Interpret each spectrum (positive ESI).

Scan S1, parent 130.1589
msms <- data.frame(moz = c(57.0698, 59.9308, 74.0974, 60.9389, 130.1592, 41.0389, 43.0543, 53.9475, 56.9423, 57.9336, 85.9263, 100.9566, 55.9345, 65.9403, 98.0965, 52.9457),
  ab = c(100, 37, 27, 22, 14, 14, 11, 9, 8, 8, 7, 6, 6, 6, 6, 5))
Ion formula C8H20N+; adduct and structure open. (p = 0.98).
Peak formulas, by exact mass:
- 41.0389 = C3H5+ (loss of C5H15N)
- 43.0543 = C3H7+ (loss of C5H13N)
- 57.0698 = C4H9+ (loss of C4H11N)
- 130.1592 = precursor

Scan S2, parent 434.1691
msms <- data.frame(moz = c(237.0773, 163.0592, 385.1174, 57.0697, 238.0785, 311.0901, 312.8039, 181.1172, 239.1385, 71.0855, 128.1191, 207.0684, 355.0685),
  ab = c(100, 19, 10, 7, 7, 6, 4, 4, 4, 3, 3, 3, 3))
No annotation.

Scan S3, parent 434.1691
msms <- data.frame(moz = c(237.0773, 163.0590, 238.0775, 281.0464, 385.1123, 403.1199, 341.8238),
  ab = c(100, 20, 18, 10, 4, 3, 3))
No confident match or formula.

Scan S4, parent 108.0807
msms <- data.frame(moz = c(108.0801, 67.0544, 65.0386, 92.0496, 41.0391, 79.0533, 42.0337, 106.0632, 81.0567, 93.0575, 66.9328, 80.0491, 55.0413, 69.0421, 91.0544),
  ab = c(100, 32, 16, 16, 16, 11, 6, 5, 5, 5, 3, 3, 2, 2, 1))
C7H9N, seen as [M+H]+. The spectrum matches 2,6-Dimethylpyridine, Cc1cccc(C)n1 (MSI level 2).
Peak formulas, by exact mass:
- 41.0391 = C3H5+ (loss of C4H5N)
- 42.0337 = C2H4N+ (loss of C5H6)
- 65.0386 = C5H5+ (loss of C2H5N)
- 67.0544 = C5H7+ (loss of C2H3N)
- 79.0533 = C6H7+ (loss of CH3N)
- 80.0491 = C5H6N+ (loss of C2H4)
- 92.0496 = C6H6N+ (loss of CH4)
- 93.0575 = C6H7N+•
- 108.0801 = precursor

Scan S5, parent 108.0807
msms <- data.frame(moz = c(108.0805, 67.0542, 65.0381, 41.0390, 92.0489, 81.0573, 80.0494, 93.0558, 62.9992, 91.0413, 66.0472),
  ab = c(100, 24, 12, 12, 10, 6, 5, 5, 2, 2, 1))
C7H9N, seen as [M+H]+. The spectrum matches 2,6-Dimethylpyridine, Cc1cccc(C)n1 (MSI level 2).
Peak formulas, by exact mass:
- 41.0390 = C3H5+ (loss of C4H5N)
- 65.0381 = C5H5+ (loss of C2H5N)
- 67.0542 = C5H7+ (loss of C2H3N)
- 80.0494 = C5H6N+ (loss of C2H4)
- 92.0489 = C6H6N+ (loss of CH4)
- 108.0805 = precursor

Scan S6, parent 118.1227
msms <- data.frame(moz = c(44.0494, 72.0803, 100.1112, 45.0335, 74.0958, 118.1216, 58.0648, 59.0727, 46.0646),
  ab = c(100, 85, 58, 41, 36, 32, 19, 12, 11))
[M+H]+ of N,N-Diethylethanolamine (C6H15NO); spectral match. CCN(CC)CCO A positional isomer or stereoisomer could give the same spectrum.
Peak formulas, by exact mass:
- 44.0494 = C2H6N+ (loss of C4H10O)
- 45.0335 = C2H5O+ (loss of C4H11N)
- 46.0646 = C2H8N+ (loss of C4H8O)
- 58.0648 = C3H8N+ (loss of C3H8O)
- 72.0803 = C4H10N+ (loss of C2H6O)
- 74.0958 = C4H12N+ (loss of C2H4O)
- 100.1112 = C6H14N+ (loss of H2O)
- 118.1216 = precursor

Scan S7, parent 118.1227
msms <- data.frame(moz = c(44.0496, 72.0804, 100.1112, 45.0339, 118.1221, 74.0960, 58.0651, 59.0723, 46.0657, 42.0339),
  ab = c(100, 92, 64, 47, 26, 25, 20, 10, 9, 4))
Putatively N,N-Diethylethanolamine (C6H15NO, [M+H]+): C(O)CN(CC)CC Isomers are not excluded.
Peak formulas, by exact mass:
- 44.0496 = C2H6N+ (loss of C4H10O)
- 45.0339 = C2H5O+ (loss of C4H11N)
- 46.0657 = C2H8N+ (loss of C4H8O)
- 58.0651 = C3H8N+ (loss of C3H8O)
- 72.0804 = C4H10N+ (loss of C2H6O)
- 74.0960 = C4H12N+ (loss of C2H4O)
- 100.1112 = C6H14N+ (loss of H2O)
- 118.1221 = precursor

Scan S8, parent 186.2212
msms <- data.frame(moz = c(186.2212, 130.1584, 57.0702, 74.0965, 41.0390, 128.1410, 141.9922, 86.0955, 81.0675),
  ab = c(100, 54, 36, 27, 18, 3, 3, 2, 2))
Ion formula C12H28N+; adduct and structure open. Likely class: Organonitrogen compounds. (p = 1.00).
Peak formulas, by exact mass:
- 41.0390 = C3H5+
- 57.0702 = C4H9+
- 74.0965 = C4H12N+
- 86.0955 = C5H12N+
- 130.1584 = C8H20N+ (loss of C4H8)
- 186.2212 = precursor

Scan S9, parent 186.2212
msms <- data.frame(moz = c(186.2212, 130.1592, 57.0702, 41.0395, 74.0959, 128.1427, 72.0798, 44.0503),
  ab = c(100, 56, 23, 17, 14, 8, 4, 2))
Ion formula C12H28N+; adduct and structure open. Likely class: Organonitrogen compounds. (p = 1.00).
Peak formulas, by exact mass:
- 57.0702 = C4H9+
- 72.0798 = C4H10N+
- 74.0959 = C4H12N+
- 128.1427 = C8H18N+ (loss of C4H10)
- 130.1592 = C8H20N+ (loss of C4H8)
- 186.2212 = precursor

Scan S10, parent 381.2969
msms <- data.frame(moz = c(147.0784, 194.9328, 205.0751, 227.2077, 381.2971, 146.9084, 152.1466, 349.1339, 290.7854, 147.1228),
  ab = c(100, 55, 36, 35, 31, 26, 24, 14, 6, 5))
Unassigned.

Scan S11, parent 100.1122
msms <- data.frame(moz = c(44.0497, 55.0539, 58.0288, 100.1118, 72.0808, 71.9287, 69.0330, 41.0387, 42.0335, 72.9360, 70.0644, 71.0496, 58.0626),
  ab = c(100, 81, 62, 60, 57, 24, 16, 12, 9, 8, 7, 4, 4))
Ion C6H14N+, likely [M+H]+ of C6H13N; structure open. (p = 0.97).
Peak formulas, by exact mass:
- 41.0387 = C3H5+ (loss of C3H9N)
- 42.0335 = C2H4N+ (loss of C4H10)
- 44.0497 = C2H6N+ (loss of C4H8)
- 55.0539 = C4H7+ (loss of C2H7N)
- 70.0644 = C4H8N+ (loss of C2H6)
- 72.0808 = C4H10N+ (loss of C2H4)
- 100.1118 = precursor
Candidates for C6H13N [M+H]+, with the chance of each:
- CC1CCCCN1 0.13
- Cyclohexylamine, NC1CCCCC1 0.06
- 2,5-dimethylpyrrolidine, CC1CCC(C)N1 0.03
- something else 0.78

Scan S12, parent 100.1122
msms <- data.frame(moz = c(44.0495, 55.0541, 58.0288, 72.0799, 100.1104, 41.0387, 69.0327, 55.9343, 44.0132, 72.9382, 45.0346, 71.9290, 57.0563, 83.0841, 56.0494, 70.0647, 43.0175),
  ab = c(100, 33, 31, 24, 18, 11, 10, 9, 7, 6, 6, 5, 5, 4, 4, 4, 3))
Ion C6H14N+, likely [M+H]+ of C6H13N; structure open. (p = 0.97).
Peak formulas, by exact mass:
- 41.0387 = C3H5+ (loss of C3H9N)
- 44.0495 = C2H6N+ (loss of C4H8)
- 55.0541 = C4H7+ (loss of C2H7N)
- 56.0494 = C3H6N+ (loss of C3H8)
- 70.0647 = C4H8N+ (loss of C2H6)
- 72.0799 = C4H10N+ (loss of C2H4)
Candidates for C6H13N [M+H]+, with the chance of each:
- CC1CCCCN1 0.13
- Cyclohexylamine, NC1CCCCC1 0.06
- 2,5-dimethylpyrrolidine, CC1CCC(C)N1 0.03
- something else 0.78

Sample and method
Organism: Homo sapiens
Instrument: 6545 Q-TOF LC/MS
Data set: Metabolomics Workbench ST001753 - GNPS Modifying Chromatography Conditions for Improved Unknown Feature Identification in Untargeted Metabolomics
